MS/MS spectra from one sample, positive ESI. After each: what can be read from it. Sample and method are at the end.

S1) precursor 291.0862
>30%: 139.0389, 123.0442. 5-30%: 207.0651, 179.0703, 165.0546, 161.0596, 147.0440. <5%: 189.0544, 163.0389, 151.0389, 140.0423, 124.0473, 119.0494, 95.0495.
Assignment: Level 2: epicatechin | C15H14O6 | [M+H]+ | Oc1cc(O)c2c(c1)OC(c1ccc(O)c(O)c1)C(O)C2 Alternative with the same formula: 3`,4,4`,5,7-Pentahydroxyflavan (Oc1cc(O)c2c(c1)OC(c1ccc(O)c(O)c1)CC2O). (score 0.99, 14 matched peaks). Elutes at 78 s.

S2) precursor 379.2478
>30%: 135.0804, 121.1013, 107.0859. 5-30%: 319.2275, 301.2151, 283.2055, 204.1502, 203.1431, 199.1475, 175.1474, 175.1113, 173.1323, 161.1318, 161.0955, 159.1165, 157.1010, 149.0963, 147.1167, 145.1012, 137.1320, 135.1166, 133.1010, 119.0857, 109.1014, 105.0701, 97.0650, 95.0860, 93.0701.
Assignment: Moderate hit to 5-[5-(acetyloxymethyl)-1,2,4a-trimethyl-7-oxo-3,4,8,8a-tetrahydro-2H-naphthalen-1-yl]-3-methylpentanoic acid, CC(=O)OCC1=CC(=O)CC2C1(C)CCC(C)C2(C)CCC(C)CC(=O)O; C22H34O5 as [M+H]+. The formula is firmer than the structure. Elutes at 217 s.

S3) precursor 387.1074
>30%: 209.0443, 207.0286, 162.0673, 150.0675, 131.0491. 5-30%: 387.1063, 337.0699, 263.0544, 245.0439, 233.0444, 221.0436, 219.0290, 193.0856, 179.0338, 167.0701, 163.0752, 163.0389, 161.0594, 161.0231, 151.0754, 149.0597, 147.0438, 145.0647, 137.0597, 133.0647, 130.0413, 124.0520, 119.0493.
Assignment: Assigned ions: 263.0544 C13H11O6+, 209.0443 C10H9O5+, 207.0286 C10H7O5+, 179.0338 C9H7O4+, 137.0597 C8H9O2+, 131.0491 C9H7O+. Level 3: C20H18O8 | [M+H]+ | Cleomiscosin A or isomer | COc1cc(C2Oc3c(OC)cc4ccc(=O)oc4c3OC2CO)ccc1O. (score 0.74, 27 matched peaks). Elutes at 171 s.

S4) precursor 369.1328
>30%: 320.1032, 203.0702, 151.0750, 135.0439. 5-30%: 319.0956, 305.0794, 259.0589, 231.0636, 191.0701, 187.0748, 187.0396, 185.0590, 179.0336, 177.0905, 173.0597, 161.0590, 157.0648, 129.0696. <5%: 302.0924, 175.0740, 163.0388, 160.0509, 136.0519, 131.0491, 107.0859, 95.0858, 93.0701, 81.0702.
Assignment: C21H20O6, [M+H]+: Kaerophyllin or an isomer (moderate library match). COc1ccc(C=C2C(=O)OCC2Cc2ccc3c(c2)OCO3)cc1OC. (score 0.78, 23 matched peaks). Elutes at 224 s.

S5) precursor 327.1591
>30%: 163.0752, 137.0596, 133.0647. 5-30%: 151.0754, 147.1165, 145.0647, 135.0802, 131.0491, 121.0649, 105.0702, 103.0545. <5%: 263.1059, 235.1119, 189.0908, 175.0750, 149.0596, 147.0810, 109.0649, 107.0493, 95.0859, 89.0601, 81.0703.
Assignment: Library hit: Secoisolariciresinol; C20H26O6; [M+H-2H2O]+; COc1cc(CC(CO)C(CO)Cc2ccc(O)c(OC)c2)ccc1O. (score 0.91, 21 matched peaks). Elutes at 215 s.

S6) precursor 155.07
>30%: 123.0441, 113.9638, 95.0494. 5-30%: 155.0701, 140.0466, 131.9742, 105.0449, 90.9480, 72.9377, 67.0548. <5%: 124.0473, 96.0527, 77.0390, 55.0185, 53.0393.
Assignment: Level 2: Hydroxytyrosol | C8H10O3 | [M+H]+ | OCCc1ccc(O)c(O)c1. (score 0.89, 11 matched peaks). Elutes at 118 s.

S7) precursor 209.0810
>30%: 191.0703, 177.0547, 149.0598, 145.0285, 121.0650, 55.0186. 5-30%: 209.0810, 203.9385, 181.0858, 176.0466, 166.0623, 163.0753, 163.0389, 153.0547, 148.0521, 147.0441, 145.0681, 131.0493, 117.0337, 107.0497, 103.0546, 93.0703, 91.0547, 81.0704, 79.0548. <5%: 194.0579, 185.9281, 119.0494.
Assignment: [M+H]+ of Sinapaldehyde (C11H12O4); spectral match. COc1cc(C=CC=O)cc(OC)c1O. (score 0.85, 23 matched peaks). Elutes at 140 s.

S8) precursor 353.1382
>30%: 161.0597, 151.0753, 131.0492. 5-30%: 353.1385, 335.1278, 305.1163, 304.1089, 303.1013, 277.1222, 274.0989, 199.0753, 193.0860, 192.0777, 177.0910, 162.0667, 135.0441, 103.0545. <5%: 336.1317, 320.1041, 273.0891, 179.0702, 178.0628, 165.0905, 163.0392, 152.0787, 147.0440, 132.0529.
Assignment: Assigned ions: 161.0597 C10H9O2+, 151.0753 C9H11O2+, 131.0492 C9H7O+. [M+H-H2O]+ of 4-(1,3-benzodioxol-5-ylmethyl)-3-[(3,4-dimethoxyphenyl)methyl]oxolan-2-one (C21H22O6); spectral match. COc1ccc(CC2C(=O)OCC2Cc2ccc3c(c2)OCO3)cc1OC. Elutes at 269 s.

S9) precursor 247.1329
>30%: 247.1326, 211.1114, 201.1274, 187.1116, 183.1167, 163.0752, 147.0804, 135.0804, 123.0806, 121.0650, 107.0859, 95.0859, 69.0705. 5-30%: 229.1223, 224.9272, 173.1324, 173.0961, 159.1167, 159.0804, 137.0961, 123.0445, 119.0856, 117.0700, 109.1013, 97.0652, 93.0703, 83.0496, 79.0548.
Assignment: Level 3: C15H18O3 | [M+H]+ | 7alpha-Hydroxydehydrocostus lactone or isomer | C1(=C)CCC2C(=C)CCC3(O)C(=C)C(=O)OC3C12. Elutes at 241 s.

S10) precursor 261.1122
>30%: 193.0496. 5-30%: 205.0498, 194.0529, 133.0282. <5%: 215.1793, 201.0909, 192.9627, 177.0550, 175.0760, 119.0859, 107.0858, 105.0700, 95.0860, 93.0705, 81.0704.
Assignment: Fragment formulas: 205.0498 C11H9O4+, 193.0496 C10H9O4+. Formula C15H16O4, ion [M+H]+. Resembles 6-methoxy-7-(3-methylbut-2-enoxy)chromen-2-one (COc1cc2ccc(=O)oc2cc1OCC=C(C)C) but not peak for peak; possibly an isomer. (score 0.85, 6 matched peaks). Elutes at 260 s.

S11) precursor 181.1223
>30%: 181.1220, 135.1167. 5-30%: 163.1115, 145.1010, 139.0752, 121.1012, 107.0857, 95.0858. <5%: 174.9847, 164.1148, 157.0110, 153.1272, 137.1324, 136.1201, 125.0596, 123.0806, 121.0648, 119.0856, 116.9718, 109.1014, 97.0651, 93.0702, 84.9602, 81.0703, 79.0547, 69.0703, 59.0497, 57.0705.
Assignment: Fragment formulas: 163.1115 C11H15O+, 107.0857 C8H11+. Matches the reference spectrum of Dihydroactinidiolide. Formula C11H16O2, ion [M+H]+, structure CC1(C)CCCC2(C)OC(=O)C=C12. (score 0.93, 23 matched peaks). Elutes at 221 s.

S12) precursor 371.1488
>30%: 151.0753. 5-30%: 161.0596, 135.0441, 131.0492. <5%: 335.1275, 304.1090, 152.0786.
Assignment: Main product ions: 161.0596 C10H9O2+, 151.0753 C9H11O2+, 135.0441 C8H7O2+, 131.0492 C9H7O+. C21H22O6, seen as [M+H]+. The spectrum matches 4-(1,3-benzodioxol-5-ylmethyl)-3-[(3,4-dimethoxyphenyl)methyl]oxolan-2-one, COc1ccc(CC2C(=O)OCC2Cc2ccc3c(c2)OCO3)cc1OC (MSI level 2). No standard was run, so an isomer is possible. Elutes at 265 s.

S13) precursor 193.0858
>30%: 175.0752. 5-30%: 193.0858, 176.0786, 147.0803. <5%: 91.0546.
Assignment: C11H12O3, seen as [M+H]+. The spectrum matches 5-Methylmellein, Cc1ccc(O)c2c1CC(C)OC2=O (MSI level 2). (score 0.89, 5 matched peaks). Elutes at 158 s.

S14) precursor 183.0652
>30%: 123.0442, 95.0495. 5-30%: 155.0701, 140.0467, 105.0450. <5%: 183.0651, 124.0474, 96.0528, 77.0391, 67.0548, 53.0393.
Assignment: The precursor loses CO (carbon monoxide) to 155.0701. Level 2: Syringaldehyde | C9H10O4 | [M+H]+ | COc1cc(C=O)cc(OC)c1O. Elutes at 118 s.

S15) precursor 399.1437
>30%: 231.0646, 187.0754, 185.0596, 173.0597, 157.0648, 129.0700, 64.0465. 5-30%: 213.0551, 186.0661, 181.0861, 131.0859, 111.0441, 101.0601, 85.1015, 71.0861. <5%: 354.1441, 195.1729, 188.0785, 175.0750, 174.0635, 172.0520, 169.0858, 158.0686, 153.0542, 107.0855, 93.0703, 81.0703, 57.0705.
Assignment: Main product ions: 213.0551 C13H9O3+, 187.0754 C12H11O2+, 185.0596 C12H9O2+, 173.0597 C11H9O2+, 157.0648 C11H9O+, 129.0700 C10H9+. Formula C22H22O7, ion [M+H]+. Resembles Deoxypodophyllotoxin (c12cc3c(cc1CC1COC(=O)C1C2c1cc(OC)c(OC)c(OC)c1)OCO3) but not peak for peak; possibly an isomer. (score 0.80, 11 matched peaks). Elutes at 257 s.

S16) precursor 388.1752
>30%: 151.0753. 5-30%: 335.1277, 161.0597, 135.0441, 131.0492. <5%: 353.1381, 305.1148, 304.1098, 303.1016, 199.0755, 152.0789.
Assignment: Assigned ions: 161.0597 C10H9O2+, 151.0753 C9H11O2+. [M+NH4]+ of 4-(1,3-benzodioxol-5-ylmethyl)-3-[(3,4-dimethoxyphenyl)methyl]oxolan-2-one (C21H22O6); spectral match. COc1ccc(CC2C(=O)OCC2Cc2ccc3c(c2)OCO3)cc1OC. Elutes at 265 s.

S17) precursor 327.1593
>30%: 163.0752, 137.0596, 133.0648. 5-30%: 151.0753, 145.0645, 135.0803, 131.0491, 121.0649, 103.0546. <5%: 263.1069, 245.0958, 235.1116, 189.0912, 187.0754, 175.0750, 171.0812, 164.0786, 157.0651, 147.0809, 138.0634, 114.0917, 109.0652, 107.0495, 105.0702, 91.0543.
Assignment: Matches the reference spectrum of Secoisolariciresinol. Formula C20H26O6, ion [M+H-2H2O]+, structure COc1cc(CC(CO)C(CO)Cc2ccc(O)c(OC)c2)ccc1O. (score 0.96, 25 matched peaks). Elutes at 164 s.

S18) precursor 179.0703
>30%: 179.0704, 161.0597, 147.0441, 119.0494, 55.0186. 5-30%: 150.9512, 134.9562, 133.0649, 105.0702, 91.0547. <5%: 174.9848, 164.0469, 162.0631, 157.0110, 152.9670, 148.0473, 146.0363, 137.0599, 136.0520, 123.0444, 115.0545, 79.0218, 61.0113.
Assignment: Peaks explained: 161.0597 C10H9O2+, 147.0441 C9H7O2+, 119.0494 C8H7O+, 55.0186 C3H3O+. Coniferyl aldehyde, C10H10O3, [M+H]+, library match (level 2). SMILES COc1cc(C=CC=O)ccc1O. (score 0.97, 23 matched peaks). Elutes at 140 s.

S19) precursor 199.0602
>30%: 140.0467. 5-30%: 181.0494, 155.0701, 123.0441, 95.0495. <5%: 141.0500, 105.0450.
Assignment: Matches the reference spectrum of Syringic acid. Formula C9H10O5, ion [M+H]+, structure COc1cc(C(=O)O)cc(OC)c1O. Elutes at 94 s.

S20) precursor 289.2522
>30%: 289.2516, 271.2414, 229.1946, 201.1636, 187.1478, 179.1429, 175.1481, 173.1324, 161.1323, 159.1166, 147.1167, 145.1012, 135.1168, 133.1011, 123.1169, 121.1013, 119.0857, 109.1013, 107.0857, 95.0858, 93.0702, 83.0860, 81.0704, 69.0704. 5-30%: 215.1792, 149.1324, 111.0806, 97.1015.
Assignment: C20H34O2, seen as [M+H-H2O]+: FA 20:3. Elutes at 264 s.

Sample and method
Organism: Euphorbiaceae
Acquired on: Q-Exactive Plus
Preparation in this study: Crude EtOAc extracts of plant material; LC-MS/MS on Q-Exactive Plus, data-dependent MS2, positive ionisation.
Extract: ethyl acetate
Material: plant crude extract
Setting: New Caledonia
Method: Q-Exactive Plus, ddMS2, positive mode
Data set: New Caledonian Euphorbiaceae part2
Accession: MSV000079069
